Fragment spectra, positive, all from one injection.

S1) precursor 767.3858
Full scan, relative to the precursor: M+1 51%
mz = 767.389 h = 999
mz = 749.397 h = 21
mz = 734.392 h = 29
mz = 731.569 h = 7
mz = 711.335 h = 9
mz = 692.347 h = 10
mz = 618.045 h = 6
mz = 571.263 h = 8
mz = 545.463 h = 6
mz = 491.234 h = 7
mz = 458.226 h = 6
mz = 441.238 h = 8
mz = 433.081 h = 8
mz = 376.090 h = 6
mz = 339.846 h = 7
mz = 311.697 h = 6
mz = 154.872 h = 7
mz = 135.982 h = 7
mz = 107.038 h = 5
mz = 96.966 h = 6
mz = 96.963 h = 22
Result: No annotation. Eluted at 2.8 min. Energy setting: 27.5.

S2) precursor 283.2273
mz = 265.217 h = 999 assignment = C17H29O2+ loss of H2O
mz = 247.206 h = 240 assignment = C17H27O+ loss of 2 H2O
mz = 229.196 h = 181 assignment = C17H25+ loss of 3 H2O
mz = 164.921 h = 260
mz = 163.148 h = 184 assignment = C12H19+
mz = 149.133 h = 271 assignment = C11H17+
mz = 149.118 h = 209 assignment = C7H17O3+
mz = 147.117 h = 233 assignment = C11H15+
mz = 135.117 h = 329 assignment = C10H15+
mz = 133.101 h = 221 assignment = C10H13+
mz = 133.086 h = 461
mz = 123.117 h = 315 assignment = C9H15+
mz = 121.102 h = 437 assignment = C9H13+
mz = 109.102 h = 483 assignment = C8H13+
mz = 107.086 h = 195 assignment = C8H11+
mz = 105.034 h = 266 assignment = C7H5O+
mz = 99.081 h = 210 assignment = C6H11O+
mz = 97.102 h = 200 assignment = C7H13+
mz = 96.963 h = 170
mz = 95.086 h = 635 assignment = C7H11+
mz = 93.071 h = 213 assignment = C7H9+
mz = 89.060 h = 969
mz = 85.066 h = 228 assignment = C5H9O+
mz = 83.086 h = 334 assignment = C6H11+
mz = 81.071 h = 436 assignment = C6H9+
mz = 69.071 h = 299 assignment = C5H9+
mz = 67.055 h = 216 assignment = C5H7+
mz = 57.071 h = 238 assignment = C4H9+
Result: Composition C17H31O3+; not identified further. Eluted at 1.4 min. Energy setting: 27.5.

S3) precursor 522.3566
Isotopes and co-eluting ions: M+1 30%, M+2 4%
mz = 184.074 h = 999 assignment = C5H15NO4P+
mz = 125.000 h = 13
mz = 104.108 h = 15
mz = 86.097 h = 50 assignment = C5H12N+
Result: Composition C26H53NO7P+; not identified further. Eluted at 3.1 min. Energy setting: 27.5.

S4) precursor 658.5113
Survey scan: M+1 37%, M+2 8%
mz = 221.139 h = 22 assignment = C10H21O5+
mz = 177.112 h = 191 assignment = C8H17O4+
mz = 175.097 h = 17 assignment = C8H15O4+
mz = 151.097 h = 13
mz = 149.118 h = 214 assignment = C7H17O3+
mz = 147.102 h = 17 assignment = C7H15O3+
mz = 133.086 h = 911 assignment = C6H13O3+
mz = 131.107 h = 21 assignment = C7H15O2+
mz = 131.071 h = 23 assignment = C6H11O3+
mz = 130.087 h = 21
mz = 121.123 h = 39
mz = 117.091 h = 29 assignment = C6H13O2+
mz = 115.057 h = 13
mz = 107.071 h = 85 assignment = C4H11O3+
mz = 103.076 h = 61 assignment = C5H11O2+
mz = 102.092 h = 21
mz = 96.963 h = 33
mz = 91.076 h = 18 assignment = C4H11O2+
mz = 89.060 h = 999 assignment = C4H9O2+
mz = 87.081 h = 53
mz = 87.045 h = 84 assignment = C4H7O2+
mz = 85.102 h = 42 assignment = C6H13+
mz = 73.066 h = 25 assignment = C4H9O+
mz = 71.086 h = 51 assignment = C5H11+
mz = 69.071 h = 40 assignment = C5H9+
mz = 61.066 h = 14
mz = 59.050 h = 62
mz = 57.071 h = 46 assignment = C4H9+
Result: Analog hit: Polidocanol | CCCCCCCCCCCCOCCOCCOCCOCCOCCOCCOCCOCCOCCO | [M+NH4]+ | delta +58.0419 | +C3H6O. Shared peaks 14, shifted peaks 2. Formula C33H68O11, [M+NH4]+. The formula is firmer than the structure. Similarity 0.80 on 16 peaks. Eluted at 3.2 min. Energy setting: 27.5.

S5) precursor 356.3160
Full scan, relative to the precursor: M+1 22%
mz = 356.316 h = 999 assignment = C21H42NO3+ precursor
mz = 321.243 h = 12
mz = 303.233 h = 15
mz = 300.254 h = 28
mz = 293.211 h = 11
mz = 256.228 h = 902 assignment = C15H30NO2+
mz = 237.112 h = 13
mz = 220.935 h = 41
mz = 216.196 h = 233 assignment = C12H26NO2+
mz = 199.170 h = 300 assignment = C12H23O2+
mz = 184.170 h = 25
mz = 128.107 h = 12
mz = 127.149 h = 16
mz = 123.117 h = 66 assignment = C9H15+
mz = 109.102 h = 18
mz = 102.092 h = 32
mz = 96.963 h = 25
mz = 95.086 h = 20
mz = 90.977 h = 44
mz = 85.102 h = 30
mz = 85.065 h = 76 assignment = C5H9O+
mz = 84.082 h = 11
mz = 83.086 h = 20
mz = 81.071 h = 17
mz = 73.029 h = 14
mz = 71.086 h = 31
mz = 62.061 h = 81 assignment = C2H8NO+
mz = 57.071 h = 55 assignment = C4H9+
Result: Likely formula C21H41NO3 ([M+H]+, ion C21H42NO3+). Class: Fatty Acyls. Eluted at 1.1 min. Energy setting: 27.5.
Structure candidates for C21H41NO3 [M+H]+, most likely first: CCCCCCCCCC(=O)OCCN1C(C)(C)CC(O)CC1(C)C (in silico): 0.14; CC1CC(OCC(O)CN2C(C)(C)CC(O)CC2(C)C)CC(C)(C)C1: 0.05; something else: 0.81

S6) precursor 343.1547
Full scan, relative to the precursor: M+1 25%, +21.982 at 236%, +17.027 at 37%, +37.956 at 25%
mz = 240.233 h = 239
mz = 164.921 h = 12
mz = 163.076 h = 999 assignment = C10H11O2+
mz = 123.117 h = 19
mz = 123.045 h = 47 assignment = C7H7O2+
mz = 105.034 h = 541 assignment = C7H5O+
mz = 96.965 h = 17
mz = 96.962 h = 14
mz = 95.086 h = 15
mz = 82.945 h = 19
mz = 80.949 h = 32
mz = 57.071 h = 16
mz = 53.039 h = 10
Result: Composition C20H23O5+; not identified further. Eluted at 1.5 min. Energy setting: 27.5.

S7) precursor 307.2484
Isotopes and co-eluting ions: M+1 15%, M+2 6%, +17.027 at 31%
mz = 289.216 h = 18
mz = 220.178 h = 28
mz = 180.895 h = 43
mz = 173.154 h = 48 assignment = C10H21O2+
mz = 164.921 h = 829
mz = 159.077 h = 115
mz = 141.066 h = 37
mz = 135.117 h = 16
mz = 121.123 h = 24
mz = 121.101 h = 16
mz = 119.107 h = 16
mz = 117.091 h = 82 assignment = C6H13O2+
mz = 115.112 h = 116 assignment = C7H15O+
mz = 109.102 h = 23
mz = 102.100 h = 17
mz = 101.097 h = 350 assignment = C6H13O+
mz = 101.060 h = 18
mz = 96.964 h = 35
mz = 95.086 h = 23
mz = 90.977 h = 38
mz = 83.086 h = 61 assignment = C6H11+
mz = 77.061 h = 26
mz = 75.045 h = 16
mz = 72.045 h = 23
mz = 61.066 h = 31
mz = 59.050 h = 999 assignment = C3H7O+
mz = 57.071 h = 192 assignment = C4H9+
mz = 57.034 h = 19
Result: Likely formula C16H34O5 ([M+H]+, ion C16H35O5+). Class: Organooxygen compounds. Eluted at 1.3 min. Energy setting: 27.5.
Structure candidates for C16H34O5 [M+H]+, most likely first: CCCCOCC(C)OCC(C)OCC(C)OCC(C)O: 0.16; 3-[3-[3-(3-butoxypropoxy)propoxy]propoxy]propan-1-ol, CCCCOCCCOCCCOCCCOCCCO: 0.15; 2-[2-[2-(2-butoxypropoxy)propoxy]propoxy]propan-1-ol, CCCCOC(C)COC(C)COC(C)COC(C)CO: 0.04; something else: 0.65

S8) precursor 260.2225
mz = 260.223 h = 999 assignment = C14H30NO3+ precursor
mz = 242.248 h = 498
mz = 242.212 h = 78 assignment = C14H28NO2+ loss of H2O
mz = 214.217 h = 363 assignment = C13H28NO+ loss of CH2O2
mz = 130.022 h = 183
mz = 129.019 h = 374
mz = 120.066 h = 78 assignment = C4H10NO3+
mz = 116.071 h = 102 assignment = C5H10NO2+
mz = 106.087 h = 471 assignment = C4H12NO2+
mz = 102.092 h = 120 assignment = C5H12NO+
mz = 102.056 h = 129 assignment = C4H8NO2+
mz = 96.963 h = 65
mz = 88.076 h = 565 assignment = C4H10NO+
mz = 74.061 h = 129 assignment = C3H8NO+
mz = 71.086 h = 76 assignment = C5H11+
mz = 70.066 h = 145 assignment = C4H8N+
mz = 57.071 h = 185 assignment = C4H9+
Result: Composition C14H30NO3+; not identified further. Eluted at 1.1 min. Energy setting: 27.5.
Structure candidates for C14H29NO3 [M+H]+, most likely first: N,N-bis(2-hydroxyethyl)decanamide, CCCCCCCCCC(=O)N(CCO)CCO: 0.22; something else: 0.78

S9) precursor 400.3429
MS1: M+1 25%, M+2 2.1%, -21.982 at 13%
mz = 400.343 h = 309 assignment = C23H46NO4+ precursor
mz = 341.269 h = 86 assignment = C20H37O4+ loss of C3H9N
mz = 325.212 h = 11
mz = 311.295 h = 49 assignment = C20H39O2+ loss of C3H7NO2
mz = 297.299 h = 22
mz = 283.264 h = 33
mz = 257.248 h = 11
mz = 239.238 h = 23
mz = 145.086 h = 97 assignment = C7H13O3+
mz = 144.102 h = 38
mz = 127.076 h = 12
mz = 123.117 h = 11
mz = 109.102 h = 13
mz = 101.097 h = 11
mz = 96.966 h = 18
mz = 96.962 h = 28
mz = 95.086 h = 11
mz = 89.060 h = 10
mz = 85.029 h = 999 assignment = C4H5O2+
mz = 83.086 h = 16
mz = 81.071 h = 13
mz = 80.949 h = 20
mz = 71.086 h = 10
mz = 60.082 h = 140 assignment = C3H10N+
mz = 57.071 h = 28
Result: Composition C23H46NO4+; not identified further. Eluted at 2.9 min. Energy setting: 27.5.

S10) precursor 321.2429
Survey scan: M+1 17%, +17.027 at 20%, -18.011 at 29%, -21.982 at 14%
mz = 321.242 h = 207 assignment = C20H33O3+ precursor
mz = 303.232 h = 143 assignment = C20H31O2+ loss of H2O
mz = 195.138 h = 170 assignment = C12H19O2+
mz = 177.128 h = 143 assignment = C12H17O+
mz = 175.148 h = 999 assignment = C13H19+
mz = 173.133 h = 124 assignment = C13H17+
mz = 167.107 h = 128 assignment = C10H15O2+
mz = 159.117 h = 347 assignment = C12H15+
mz = 151.112 h = 220 assignment = C10H15O+
mz = 149.133 h = 200 assignment = C11H17+
mz = 139.112 h = 157 assignment = C9H15O+
mz = 135.117 h = 424 assignment = C10H15+
mz = 133.101 h = 401 assignment = C10H13+
mz = 125.097 h = 230 assignment = C8H13O+
mz = 123.117 h = 158 assignment = C9H15+
mz = 121.102 h = 570 assignment = C9H13+
mz = 119.086 h = 449 assignment = C9H11+
mz = 113.060 h = 288 assignment = C6H9O2+
mz = 109.102 h = 153 assignment = C8H13+
mz = 107.086 h = 270 assignment = C8H11+
mz = 105.070 h = 211 assignment = C8H9+
mz = 101.060 h = 301 assignment = C5H9O2+
mz = 96.965 h = 175
mz = 95.086 h = 255 assignment = C7H11+
mz = 93.070 h = 193 assignment = C7H9+
mz = 85.065 h = 519 assignment = C5H9O+
mz = 81.071 h = 282 assignment = C6H9+
mz = 65.902 h = 353
Result: Likely formula C20H32O3 ([M+H]+, ion C20H33O3+). Eluted at 1.3 min. Energy setting: 27.5.

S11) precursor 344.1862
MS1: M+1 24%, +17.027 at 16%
mz = 340.419 h = 64
mz = 273.228 h = 53
mz = 241.236 h = 326
mz = 240.233 h = 84
mz = 182.877 h = 51
mz = 177.925 h = 50
mz = 177.113 h = 131
mz = 168.022 h = 50
mz = 149.118 h = 88 assignment = C7H17O3+
mz = 149.024 h = 367 assignment = C8H5O3+
mz = 133.086 h = 343
mz = 130.087 h = 57
mz = 109.979 h = 59
mz = 96.963 h = 197
mz = 91.055 h = 999 assignment = C7H7+
mz = 89.060 h = 406
mz = 80.949 h = 64
mz = 57.071 h = 73 assignment = C4H9+
Result: Composition C20H26NO4+; not identified further. Eluted at 1.7 min. Energy setting: 27.5.

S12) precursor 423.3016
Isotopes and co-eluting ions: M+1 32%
mz = 423.301 h = 295 assignment = C27H39N2O2+ precursor
mz = 338.248 h = 999 assignment = C23H32NO+ loss of C4H7NO
mz = 219.175 h = 10
mz = 205.134 h = 13
mz = 164.921 h = 16
mz = 96.964 h = 36
mz = 90.977 h = 19
mz = 89.060 h = 13
mz = 82.946 h = 11
mz = 80.949 h = 11
mz = 58.066 h = 48 assignment = C3H8N+
Result: Formula only (level 4): C27H38N2O2, [M+H]+. Eluted at 2.6 min. Energy setting: 27.5.

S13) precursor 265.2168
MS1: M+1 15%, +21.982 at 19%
mz = 265.216 h = 190 assignment = C17H29O2+ precursor
mz = 247.206 h = 349 assignment = C17H27O+ loss of H2O
mz = 229.195 h = 999 assignment = C17H25+ loss of 2 H2O
mz = 189.164 h = 623 assignment = C14H21+ loss of C3H8O2
mz = 173.133 h = 552
mz = 165.128 h = 137 assignment = C11H17O+
mz = 159.117 h = 931
mz = 149.133 h = 114 assignment = C11H17+
mz = 147.117 h = 282 assignment = C11H15+
mz = 145.101 h = 131 assignment = C11H13+
mz = 141.091 h = 213 assignment = C8H13O2+
mz = 137.133 h = 198 assignment = C10H17+
mz = 135.003 h = 127
mz = 133.101 h = 258 assignment = C10H13+
mz = 125.097 h = 140 assignment = C8H13O+
mz = 123.117 h = 161 assignment = C9H15+
mz = 123.081 h = 117 assignment = C8H11O+
mz = 121.102 h = 142 assignment = C9H13+
mz = 119.086 h = 139 assignment = C9H11+
mz = 111.081 h = 123 assignment = C7H11O+
mz = 107.086 h = 241 assignment = C8H11+
mz = 102.092 h = 130
mz = 95.086 h = 284 assignment = C7H11+
mz = 87.045 h = 118 assignment = C4H7O2+
mz = 85.065 h = 139 assignment = C5H9O+
mz = 81.071 h = 176 assignment = C6H9+
mz = 66.055 h = 227
mz = 57.071 h = 122 assignment = C4H9+
Result: Composition C17H29O2+; not identified further. Eluted at 1.6 min. Energy setting: 27.5.

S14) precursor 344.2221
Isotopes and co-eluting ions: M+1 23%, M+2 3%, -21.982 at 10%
mz = 344.223 h = 787 assignment = C21H30NO3+ precursor
mz = 259.133 h = 12 assignment = C16H19O3+ (*C(=O)CCCCCCC=Cc1ccc2c(c1)OCO2)
mz = 241.236 h = 44
mz = 241.122 h = 22 assignment = C16H17O2+
mz = 240.233 h = 15
mz = 222.186 h = 144 assignment = C14H24NO+ (*C=CCCCCCCC(=O)N1CCCCC1)
mz = 177.092 h = 13 assignment = C11H13O2+ (*CCC=Cc1ccc2c(c1)OCO2)
mz = 175.076 h = 13 assignment = C11H11O2+ (*CCC=Cc1ccc2c(c1)OCO2)
mz = 168.138 h = 20 assignment = C10H18NO+ (*CCCCC(=O)N1CCCCC1)
mz = 154.123 h = 19 assignment = C9H16NO+ (*CCCC(=O)N1CCCCC1)
mz = 149.118 h = 14
mz = 149.060 h = 15 assignment = C9H9O2+ (*C=Cc1ccc2c(c1)OCO2)
mz = 135.044 h = 804 assignment = C8H7O2+
mz = 133.086 h = 43
mz = 112.076 h = 181 assignment = C6H10NO+ (*C(=O)N1CCCCC1)
mz = 98.097 h = 111 assignment = C6H12N+
mz = 96.964 h = 22
mz = 89.060 h = 55
mz = 86.097 h = 999 assignment = C5H12N+ (*N1CCCCC1)
mz = 84.082 h = 182 assignment = C5H10N+ tetrahydropyridinium (piperidine type)
mz = 69.071 h = 26 assignment = C5H9+
Result: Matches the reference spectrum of Piperolein B. Formula C21H29NO3, ion [M+H]+, structure O=C(CCCCCCC=Cc1ccc2c(c1)OCO2)N1CCCCC1. Regioisomers cannot be ruled out by MS2. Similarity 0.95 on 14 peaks. Eluted at 1.8 min. Energy setting: 27.5.

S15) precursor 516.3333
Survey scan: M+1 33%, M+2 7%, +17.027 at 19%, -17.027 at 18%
mz = 355.285 h = 143 assignment = C21H39O4+
mz = 327.253 h = 82 assignment = C19H35O4+
mz = 189.113 h = 180 assignment = C9H17O4+
mz = 171.102 h = 257 assignment = C9H15O3+
mz = 155.143 h = 29
mz = 153.091 h = 135 assignment = C9H13O2+
mz = 149.096 h = 306 assignment = C10H13O+
mz = 147.081 h = 38
mz = 145.123 h = 42 assignment = C8H17O2+
mz = 133.102 h = 999 assignment = C10H13+
mz = 127.112 h = 101 assignment = C8H15O+
mz = 127.076 h = 65 assignment = C7H11O2+
mz = 125.097 h = 25
mz = 123.081 h = 23
mz = 111.081 h = 100 assignment = C7H11O+
mz = 109.102 h = 22
mz = 109.065 h = 39
mz = 103.076 h = 38
mz = 95.086 h = 39
mz = 91.055 h = 40 assignment = C7H7+
mz = 85.065 h = 95 assignment = C5H9O+
mz = 85.029 h = 24
mz = 83.086 h = 24
mz = 81.071 h = 40 assignment = C6H9+
mz = 71.086 h = 22
mz = 69.071 h = 21
mz = 69.034 h = 31
mz = 57.071 h = 112 assignment = C4H9+
Result: Tentative composition C30H46NO6+. Eluted at 3.1 min. Energy setting: 27.5.

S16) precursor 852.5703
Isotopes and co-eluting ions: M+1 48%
mz = 666.734 h = 17
mz = 649.655 h = 16
mz = 533.371 h = 15
mz = 465.426 h = 16
mz = 291.232 h = 62 assignment = C19H31O2+
mz = 289.253 h = 14
mz = 247.206 h = 76 assignment = C17H27O+
mz = 209.187 h = 15
mz = 184.074 h = 23
mz = 149.096 h = 23
mz = 147.081 h = 48 assignment = C10H11O+
mz = 133.086 h = 42 assignment = C6H13O3+
mz = 131.071 h = 43 assignment = C6H11O3+
mz = 121.065 h = 39
mz = 96.965 h = 31
mz = 96.962 h = 29
mz = 89.060 h = 44 assignment = C4H9O2+
mz = 87.045 h = 999 assignment = C4H7O2+
mz = 85.102 h = 62 assignment = C6H13+
mz = 71.086 h = 104 assignment = C5H11+
mz = 64.912 h = 15
Result: Likely formula C43H78O15 ([M+NH4]+, ion C43H82NO15+). Eluted at 2.3 min. Energy setting: 27.5.
Structure candidates for C43H78O15 [M+NH4]+, most likely first: CCCCCCCCCc1ccc(OCCOCCOCCOCCOCCOCCOCCOCCOCCOCCOCCOCCOCCOC(C)=O)cc1 (in silico): 0.19; CCCCCCCCCc1ccc(OCCOCCOCCOCCOCCOCCOCCOCCOCCOCCOCCOCCOCCC(=O)OC)cc1: 0.03; something else: 0.78

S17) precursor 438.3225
mz = 338.305 h = 568 assignment = C21H40NO2+
mz = 298.275 h = 92 assignment = C18H36NO2+
mz = 284.852 h = 57
mz = 281.248 h = 188 assignment = C18H33O2+
mz = 239.149 h = 273
mz = 236.178 h = 199 assignment = C15H24O2+•
mz = 227.201 h = 52 assignment = C14H27O2+
mz = 195.123 h = 49 assignment = C8H19O5+
mz = 180.114 h = 59
mz = 177.112 h = 187
mz = 164.921 h = 117
mz = 163.112 h = 122 assignment = C11H15O+
mz = 158.964 h = 64
mz = 151.097 h = 72 assignment = C6H15O4+
mz = 149.118 h = 179 assignment = C7H17O3+
mz = 133.086 h = 999
mz = 123.117 h = 55 assignment = C9H15+
mz = 121.123 h = 69
mz = 107.071 h = 83 assignment = C4H11O3+
mz = 104.923 h = 48
mz = 96.965 h = 137
mz = 90.977 h = 118
mz = 89.060 h = 975
mz = 85.102 h = 156 assignment = C6H13+
mz = 80.949 h = 147
mz = 71.086 h = 167 assignment = C5H11+
mz = 62.061 h = 65 assignment = C2H8NO+
mz = 57.071 h = 219 assignment = C4H9+
Result: Composition C25H44NO5+; not identified further. Another ion of the same compound would help confirm this. Eluted at 2.7 min. Energy setting: 27.5.

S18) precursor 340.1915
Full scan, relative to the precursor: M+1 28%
mz = 340.191 h = 865 assignment = C21H26NO3+ precursor
mz = 322.249 h = 82
mz = 300.210 h = 26
mz = 299.162 h = 36
mz = 255.103 h = 49 assignment = C16H15O3+ loss of C5H11N
mz = 227.107 h = 75 assignment = C15H15O2+
mz = 209.165 h = 27
mz = 179.131 h = 999 assignment = C11H17NO+•
mz = 164.921 h = 38
mz = 164.107 h = 45 assignment = C10H14NO+
mz = 161.060 h = 550 assignment = C10H9O2+
mz = 155.143 h = 91 assignment = C10H19O+
mz = 151.100 h = 48
mz = 138.092 h = 101 assignment = C8H12NO+
mz = 135.044 h = 37
mz = 131.050 h = 391 assignment = C9H7O+
mz = 128.965 h = 24
mz = 120.148 h = 23
mz = 112.076 h = 989 assignment = C6H10NO+
mz = 102.105 h = 23
mz = 96.963 h = 83
mz = 87.051 h = 26
mz = 86.097 h = 172 assignment = C5H12N+
mz = 85.089 h = 45
mz = 84.082 h = 127 assignment = C5H10N+
mz = 80.948 h = 42
mz = 76.918 h = 27
mz = 69.071 h = 55 assignment = C5H9+
Result: Composition C21H26NO3+; not identified further. Eluted at 1.5 min. Energy setting: 27.5.

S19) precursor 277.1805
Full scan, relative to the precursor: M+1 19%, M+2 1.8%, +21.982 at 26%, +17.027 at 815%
mz = 277.179 h = 32 assignment = C17H25O3+ precursor
mz = 263.165 h = 38
mz = 259.169 h = 13
mz = 221.118 h = 918 assignment = C13H17O3+ loss of C4H8
mz = 219.138 h = 130 assignment = C14H19O2+ loss of C3H6O
mz = 217.159 h = 14
mz = 203.107 h = 508 assignment = C13H15O2+ loss of C4H10O
mz = 193.123 h = 28
mz = 179.107 h = 373 assignment = C11H15O2+ loss of C6H10O
mz = 177.128 h = 18
mz = 175.112 h = 251 assignment = C12H15O+
mz = 165.055 h = 663 assignment = C9H9O3+
mz = 163.076 h = 96 assignment = C10H11O2+
mz = 161.096 h = 999 assignment = C11H13O+
mz = 161.060 h = 49 assignment = C10H9O2+
mz = 157.050 h = 60
mz = 147.081 h = 13
mz = 137.060 h = 25
mz = 135.081 h = 16
mz = 133.065 h = 23
mz = 121.102 h = 13
mz = 121.065 h = 19
mz = 96.965 h = 18
mz = 95.086 h = 15
mz = 65.974 h = 38
mz = 59.050 h = 42 assignment = C3H7O+
mz = 57.071 h = 911 assignment = C4H9+
mz = 55.019 h = 26
Result: Composition C17H25O3+; not identified further. Eluted at 1.5 min. Energy setting: 27.5.
Structure candidates for C17H24O3 [M+H]+, most likely first: CC(C)(C)C1=CC(=CC(=O)CO)C=C(C(C)(C)C)C1=O: 0.10; something else: 0.90

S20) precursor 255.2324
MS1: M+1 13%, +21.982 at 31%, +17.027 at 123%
mz = 255.232 h = 999 assignment = C16H31O2+ precursor
mz = 219.211 h = 161 assignment = C16H27+ loss of 2 H2O
mz = 219.139 h = 86
mz = 195.138 h = 275
mz = 163.149 h = 177
mz = 149.133 h = 244
mz = 137.133 h = 164 assignment = C10H17+
mz = 135.117 h = 276 assignment = C10H15+
mz = 123.117 h = 309 assignment = C9H15+
mz = 121.102 h = 281 assignment = C9H13+
mz = 113.097 h = 100 assignment = C7H13O+
mz = 111.117 h = 120 assignment = C8H15+
mz = 109.102 h = 373 assignment = C8H13+
mz = 107.086 h = 137 assignment = C8H11+
mz = 99.081 h = 146 assignment = C6H11O+
mz = 97.102 h = 213 assignment = C7H13+
mz = 96.963 h = 107
mz = 95.086 h = 528 assignment = C7H11+
mz = 93.071 h = 123 assignment = C7H9+
mz = 85.066 h = 168 assignment = C5H9O+
mz = 83.086 h = 365 assignment = C6H11+
mz = 81.071 h = 543 assignment = C6H9+
mz = 75.045 h = 94 assignment = C3H7O2+
mz = 71.050 h = 175 assignment = C4H7O+
mz = 69.071 h = 364 assignment = C5H9+
mz = 67.055 h = 236 assignment = C5H7+
mz = 57.071 h = 217 assignment = C4H9+
mz = 57.034 h = 110 assignment = C3H5O+
Result: Composition C16H31O2+; not identified further. Eluted at 2.0 min. Energy setting: 27.5.

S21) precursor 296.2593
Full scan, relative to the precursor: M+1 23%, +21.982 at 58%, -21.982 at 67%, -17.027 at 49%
mz = 279.232 h = 563 assignment = C18H31O2+ loss of NH3
mz = 261.222 h = 221 assignment = C18H29O+ loss of H2O + NH3
mz = 251.237 h = 217 assignment = C17H31O+ loss of CH3NO
mz = 243.211 h = 223 assignment = C18H27+ loss of 2 H2O + NH3
mz = 233.227 h = 198 assignment = C17H29+ loss of CH5NO2
mz = 183.138 h = 255 assignment = C11H19O2+
mz = 164.921 h = 325
mz = 153.128 h = 999 assignment = C10H17O+
mz = 141.128 h = 426 assignment = C9H17O+
mz = 135.117 h = 493 assignment = C10H15+
mz = 123.117 h = 320 assignment = C9H15+
mz = 121.102 h = 531 assignment = C9H13+
mz = 109.102 h = 317 assignment = C8H13+
mz = 107.967 h = 233
mz = 107.086 h = 261 assignment = C8H11+
mz = 101.060 h = 297 assignment = C5H9O2+
mz = 96.963 h = 242
mz = 95.086 h = 585 assignment = C7H11+
mz = 93.071 h = 203 assignment = C7H9+
mz = 90.977 h = 356
mz = 87.045 h = 185 assignment = C4H7O2+
mz = 83.086 h = 353 assignment = C6H11+
mz = 81.071 h = 501 assignment = C6H9+
mz = 80.949 h = 470
mz = 71.086 h = 315 assignment = C5H11+
mz = 69.071 h = 555 assignment = C5H9+
mz = 67.055 h = 350 assignment = C5H7+
mz = 57.071 h = 509 assignment = C4H9+
Result: Composition C18H34NO2+; not identified further. Eluted at 1.9 min. Energy setting: 27.5.

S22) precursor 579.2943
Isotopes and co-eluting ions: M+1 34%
mz = 480.055 h = 16
mz = 407.006 h = 15
mz = 404.028 h = 16
mz = 368.822 h = 19
mz = 332.340 h = 17
mz = 305.914 h = 17
mz = 301.167 h = 18
mz = 301.142 h = 999 assignment = C16H22NaO4+
mz = 252.803 h = 16
mz = 240.890 h = 15
mz = 235.836 h = 15
mz = 205.994 h = 19
mz = 164.921 h = 19
mz = 153.189 h = 15
mz = 133.086 h = 49
mz = 96.965 h = 110
mz = 89.060 h = 57
mz = 87.045 h = 23
mz = 77.900 h = 14
mz = 71.086 h = 17
mz = 57.071 h = 18
Result: Composition C32H44NaO8+; not identified further. Eluted at 1.9 min. Energy setting: 27.5.

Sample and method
Organism: Homo sapiens
Instrument: Thermo Q Exactive Orbitrap
Clinical group: healthy
Material: adipose tissue
Extract: acetonitrile phase (polar lipids)
Run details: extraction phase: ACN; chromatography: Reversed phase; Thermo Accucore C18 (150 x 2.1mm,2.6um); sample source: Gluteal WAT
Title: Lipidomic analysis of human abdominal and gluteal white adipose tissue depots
